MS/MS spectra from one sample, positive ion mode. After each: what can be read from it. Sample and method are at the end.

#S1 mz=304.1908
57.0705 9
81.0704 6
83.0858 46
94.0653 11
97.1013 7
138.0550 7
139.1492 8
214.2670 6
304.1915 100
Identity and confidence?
Composition C18H26NO3+; not identified further. Estimated probability 1.00. Observed at 294 s.
Peaks:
57.0705: C4H9+
81.0704: C6H9+
83.0858: C6H11+
94.0653: C6H8N+
97.1013: C7H13+
138.0550: C7H8NO2+
139.1492: C10H19+
304.1915: C18H26NO3+ precursor

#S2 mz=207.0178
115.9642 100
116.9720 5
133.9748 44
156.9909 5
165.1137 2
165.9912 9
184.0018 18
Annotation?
Unassigned. Observed at 613 s.

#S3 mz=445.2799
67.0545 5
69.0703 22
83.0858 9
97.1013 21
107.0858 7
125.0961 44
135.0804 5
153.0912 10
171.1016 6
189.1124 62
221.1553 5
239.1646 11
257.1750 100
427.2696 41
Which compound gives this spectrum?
Likely formula C23H40O8 ([M+H]+, ion C23H41O8+). Estimated probability 0.98. Observed at 293 s.
Possible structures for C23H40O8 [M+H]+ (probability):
14% CC(C)(COC(=O)CCCCCCCC(=O)O)COC(=O)CCCCCCCC(=O)O (in silico)
86% not listed
Peaks:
67.0545: C5H7+
69.0703: C5H9+
83.0858: C6H11+
97.1013: C7H13+
107.0858: C8H11+
125.0961: C8H13O+
135.0804: C9H11O+
153.0912: C9H13O2+
171.1016: C9H15O3+
189.1124: C9H17O4+
239.1646: C14H23O3+
257.1750: C14H25O4+
427.2696: C23H39O7+ (loss of H2O)

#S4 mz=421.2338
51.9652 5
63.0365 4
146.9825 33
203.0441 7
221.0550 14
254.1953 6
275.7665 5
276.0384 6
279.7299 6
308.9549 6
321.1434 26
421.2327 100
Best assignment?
Likely formula C18H39O7P ([M+Na]+, ion C18H39NaO7P+). Estimated probability 0.96. Observed at 331 s.
Possible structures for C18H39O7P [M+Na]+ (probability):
17% Tri(butoxyethyl)phosphate, CCCCOCCOP(=O)(OCCOCCCC)OCCOCCCC
83% not listed
Peaks:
146.9825: C2H5NaO4P+
203.0441: C6H13NaO4P+
221.0550: C6H15NaO5P+
321.1434: C12H27NaO6P+
421.2327: C18H39NaO7P+ precursor

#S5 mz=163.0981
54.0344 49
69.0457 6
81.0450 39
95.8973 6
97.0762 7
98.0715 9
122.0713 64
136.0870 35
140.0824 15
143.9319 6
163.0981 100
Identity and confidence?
Composition C8H11N4+; not identified further. Estimated probability 1.00. Observed at 504 s.
Peaks:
54.0344: C3H4N+
69.0457: C3H5N2+ (loss of C5H6N2)
81.0450: C4H5N2+ (loss of C4H6N2)
97.0762: C5H9N2+ (loss of C3H2N2)
98.0715: C4H8N3+ (loss of C4H3N)
122.0713: C6H8N3+ (loss of C2H3N)
136.0870: C7H10N3+ (loss of HCN)
163.0981: C8H11N4+ precursor

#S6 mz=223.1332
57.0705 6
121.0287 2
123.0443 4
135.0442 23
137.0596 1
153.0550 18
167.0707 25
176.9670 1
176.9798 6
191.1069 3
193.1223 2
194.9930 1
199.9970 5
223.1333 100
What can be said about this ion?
Composition C13H19O3+; not identified further. Estimated probability 0.99. Observed at 305 s.
Peaks:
57.0705: C4H9+
121.0287: C7H5O2+
123.0443: C7H7O2+
135.0442: C8H7O2+ (loss of C5H12O)
137.0596: C8H9O2+ (loss of C5H10O)
153.0550: C8H9O3+ (loss of C5H10)
167.0707: C9H11O3+ (loss of C4H8)
191.1069: C12H15O2+ (loss of CH4O)
193.1223: C12H17O2+ (loss of CH2O)
223.1333: C13H19O3+ precursor

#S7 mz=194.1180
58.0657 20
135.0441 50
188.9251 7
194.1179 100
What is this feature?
Likely formula C11H15NO2 ([M+H]+, ion C11H16NO2+). Estimated probability 0.93. Observed at 657 s.
Possible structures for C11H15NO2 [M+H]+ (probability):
33% 1,3-Benzodioxolylbutanamine, CCC(N)Cc1ccc2c(c1)OCO2
7% 3-[[ethyl(methyl)amino]methyl]benzoic acid, CCN(C)Cc1cccc(C(=O)O)c1
3% CNC(C)Cc1cccc(C(=O)O)c1 (in silico)
57% not listed
Peaks:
58.0657: C3H8N+
135.0441: C8H7O2+ (loss of C3H9N)
194.1179: C11H16NO2+ precursor

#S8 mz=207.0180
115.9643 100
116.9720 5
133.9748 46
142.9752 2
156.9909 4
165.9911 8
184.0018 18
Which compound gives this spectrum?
No confident match or formula. Observed at 343 s.

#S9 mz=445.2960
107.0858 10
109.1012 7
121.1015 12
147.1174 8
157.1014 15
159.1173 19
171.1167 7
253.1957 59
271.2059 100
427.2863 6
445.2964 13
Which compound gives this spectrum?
Likely formula C27H40O5 ([M+H]+, ion C27H41O5+). Estimated probability 0.98. Observed at 326 s.
Peaks:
107.0858: C8H11+
109.1012: C8H13+
121.1015: C9H13+
147.1174: C11H15+
157.1014: C12H13+
159.1173: C12H15+
171.1167: C13H15+
253.1957: C19H25+
271.2059: C19H27O+
427.2863: C27H39O4+ (loss of H2O)
445.2964: C27H41O5+ precursor

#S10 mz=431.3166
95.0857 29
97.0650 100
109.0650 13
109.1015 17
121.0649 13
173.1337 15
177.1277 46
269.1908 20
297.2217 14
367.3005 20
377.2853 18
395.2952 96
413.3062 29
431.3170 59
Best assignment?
Best structure, with high confidence: CC(CCCC(C)C1CCC2C3C(O)CC4=CC(=O)CCC4(C)C3CCC12C)C(=O)O (C27H42O4, [M+H]+). Estimated probability 0.95. Observed at 315 s.
Possible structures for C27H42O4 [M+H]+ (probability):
95% CC(CCCC(C)C1CCC2C3C(O)CC4=CC(=O)CCC4(C)C3CCC12C)C(=O)O
5% not listed
Peaks:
95.0857: C7H11+
97.0650: C6H9O+
109.0650: C7H9O+
109.1015: C8H13+
121.0649: C8H9O+
173.1337: C13H17+
177.1277: C12H17O+
269.1908: C19H25O+
297.2217: C21H29O+
367.3005: C26H39O+ (loss of CH2O2 + H2O)
377.2853: C27H37O+ (loss of 3 H2O)
395.2952: C27H39O2+ (loss of 2 H2O)
413.3062: C27H41O3+ (loss of H2O)
431.3170: C27H43O4+ precursor

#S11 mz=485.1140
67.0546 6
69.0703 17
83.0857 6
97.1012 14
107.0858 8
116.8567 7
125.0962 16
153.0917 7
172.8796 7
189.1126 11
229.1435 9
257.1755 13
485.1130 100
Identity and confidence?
Ion C17H25O16+; neutral C17H24O16, RDBE 6; structure open. Observed at 375 s.
Peaks:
67.0546: C5H7+
69.0703: C5H9+
83.0857: C6H11+
97.1012: C7H13+
107.0858: C8H11+
125.0962: C8H13O+
153.0917: C9H13O2+
189.1126: C9H17O4+
229.1435: C12H21O4+
485.1130: C17H25O16+ precursor

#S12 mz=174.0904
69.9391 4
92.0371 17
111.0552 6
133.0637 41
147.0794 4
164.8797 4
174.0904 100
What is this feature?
No confident match or formula. Observed at 457 s.

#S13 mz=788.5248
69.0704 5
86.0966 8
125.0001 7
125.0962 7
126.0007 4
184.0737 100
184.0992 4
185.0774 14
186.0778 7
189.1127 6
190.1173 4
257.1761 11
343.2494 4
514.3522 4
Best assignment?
Precursor ion composition C45H75NO8P+; no structure assigned. Observed at 389 s.
Peaks:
69.0704: C5H9+
86.0966: C5H12N+
125.0001: C2H6O4P+
125.0962: C8H13O+
184.0737: C5H15NO4P+
189.1127: C9H17O4+
257.1761: C14H25O4+

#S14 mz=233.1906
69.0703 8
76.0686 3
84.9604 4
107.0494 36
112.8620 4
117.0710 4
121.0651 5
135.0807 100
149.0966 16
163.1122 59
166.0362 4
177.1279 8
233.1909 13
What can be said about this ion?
Composition C16H25O+; not identified further. Estimated probability 1.00. Observed at 332 s.
Peaks:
69.0703: C5H9+
107.0494: C7H7O+
117.0710: C9H9+
121.0651: C8H9O+
135.0807: C9H11O+ (loss of C7H14)
149.0966: C10H13O+ (loss of C6H12)
163.1122: C11H15O+ (loss of C5H10)
177.1279: C12H17O+ (loss of C4H8)
233.1909: C16H25O+ precursor

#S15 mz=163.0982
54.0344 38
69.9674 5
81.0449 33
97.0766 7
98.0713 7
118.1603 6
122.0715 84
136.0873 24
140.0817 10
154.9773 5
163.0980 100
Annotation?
Composition C8H11N4+; not identified further. Estimated probability 1.00. Observed at 456 s.
Peaks:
54.0344: C3H4N+
81.0449: C4H5N2+ (loss of C4H6N2)
97.0766: C5H9N2+ (loss of C3H2N2)
98.0713: C4H8N3+ (loss of C4H3N)
122.0715: C6H8N3+ (loss of C2H3N)
136.0873: C7H10N3+ (loss of HCN)
163.0980: C8H11N4+ precursor

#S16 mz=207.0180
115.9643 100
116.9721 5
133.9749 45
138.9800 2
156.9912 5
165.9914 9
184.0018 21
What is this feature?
Unknown. Observed at 421 s.

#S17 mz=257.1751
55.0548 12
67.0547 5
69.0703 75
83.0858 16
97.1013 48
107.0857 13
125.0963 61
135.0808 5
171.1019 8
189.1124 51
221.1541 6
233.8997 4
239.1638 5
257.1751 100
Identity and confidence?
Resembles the [M+H]+ spectrum of Azelaic acid (O=C(O)CCCCCCCC(=O)O, m/z 189.1121); the precursor differs by +C5H8. Ion C14H25O4+, neutral C14H24O4. The scaffold is a hypothesis. Observed at 292 s.
Peaks:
55.0548: C4H7+
67.0547: C5H7+
69.0703: C5H9+
83.0858: C6H11+
97.1013: C7H13+
107.0857: C8H11+
125.0963: C8H13O+
135.0808: C9H11O+
171.1019: C9H15O3+ (loss of C5H10O)
189.1124: C9H17O4+ (loss of C5H8)
221.1541: C14H21O2+ (loss of 2 H2O)
239.1638: C14H23O3+ (loss of H2O)
257.1751: C14H25O4+ precursor

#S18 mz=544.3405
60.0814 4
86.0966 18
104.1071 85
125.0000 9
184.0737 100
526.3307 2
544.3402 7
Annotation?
lysophosphatidylcholine; LPC 20:4; C28H50NO7P; [M+H]+. Observed at 303 s.
Peaks:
86.0966: C5H12N+
104.1071: C5H14NO+
125.0000: C2H6O4P+
184.0737: C5H15NO4P+
544.3402: C28H51NO7P+ precursor

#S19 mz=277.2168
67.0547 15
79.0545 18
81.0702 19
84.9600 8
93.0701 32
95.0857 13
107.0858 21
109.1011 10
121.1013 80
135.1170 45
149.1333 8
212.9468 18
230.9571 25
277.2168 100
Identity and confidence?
Composition C18H29O2+; not identified further. Class: Fatty Acyls. Estimated probability 1.00. Observed at 313 s.
Peaks:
67.0547: C5H7+
79.0545: C6H7+
81.0702: C6H9+
93.0701: C7H9+
95.0857: C7H11+
107.0858: C8H11+
109.1011: C8H13+
121.1013: C9H13+
135.1170: C10H15+
149.1333: C11H17+
277.2168: C18H29O2+ precursor

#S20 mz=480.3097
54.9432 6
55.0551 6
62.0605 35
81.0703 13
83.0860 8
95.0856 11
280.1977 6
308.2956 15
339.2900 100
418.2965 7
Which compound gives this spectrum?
Lipid: LPE 18:1 (C23H46NO7P, [M+H]+). The chain is known only by its carbons and double bonds. Observed at 317 s.
Peaks:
55.0551: C4H7+
62.0605: C2H8NO+
81.0703: C6H9+
83.0860: C6H11+
95.0856: C7H11+
308.2956: C20H38NO+
339.2900: C21H39O3+

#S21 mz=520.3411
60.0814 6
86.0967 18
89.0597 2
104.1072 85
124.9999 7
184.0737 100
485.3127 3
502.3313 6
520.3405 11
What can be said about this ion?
Fragments are those of a lysophosphatidylcholine. Mass fits LPC 18:2, C26H50NO7P, as [M+H]+. Double-bond position and branching are not determined. Observed at 303 s.
Peaks:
60.0814: C3H10N+
86.0967: C5H12N+
104.1072: C5H14NO+
124.9999: C2H6O4P+
184.0737: C5H15NO4P+
502.3313: C26H49NO6P+ (loss of H2O)
520.3405: C26H51NO7P+ precursor

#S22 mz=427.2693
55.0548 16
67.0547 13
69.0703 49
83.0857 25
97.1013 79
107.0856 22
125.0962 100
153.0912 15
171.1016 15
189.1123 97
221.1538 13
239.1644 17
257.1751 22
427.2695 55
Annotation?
Tentative composition C23H39O7+. Estimated probability 0.51. Observed at 293 s.
Peaks:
55.0548: C4H7+
67.0547: C5H7+
69.0703: C5H9+
83.0857: C6H11+
97.1013: C7H13+
107.0856: C8H11+
125.0962: C8H13O+
153.0912: C9H13O2+
171.1016: C9H15O3+
189.1123: C9H17O4+
221.1538: C14H21O2+
239.1644: C14H23O3+
257.1751: C14H25O4+
427.2695: C23H39O7+ precursor

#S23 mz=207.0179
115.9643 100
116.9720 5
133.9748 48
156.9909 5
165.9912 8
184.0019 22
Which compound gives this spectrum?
Not annotated. Observed at 436 s.

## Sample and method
Source: Homo sapiens
Instrument: Q Exactive
Study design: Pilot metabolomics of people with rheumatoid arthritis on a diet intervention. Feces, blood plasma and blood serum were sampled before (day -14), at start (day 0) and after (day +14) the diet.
Run details: clinical group: rheumatoid arthritis; time: 14 days after diet start; material: blood serum; treatment: Rox diet
Project: Pilot Data - Human Rheumatoid arthritis
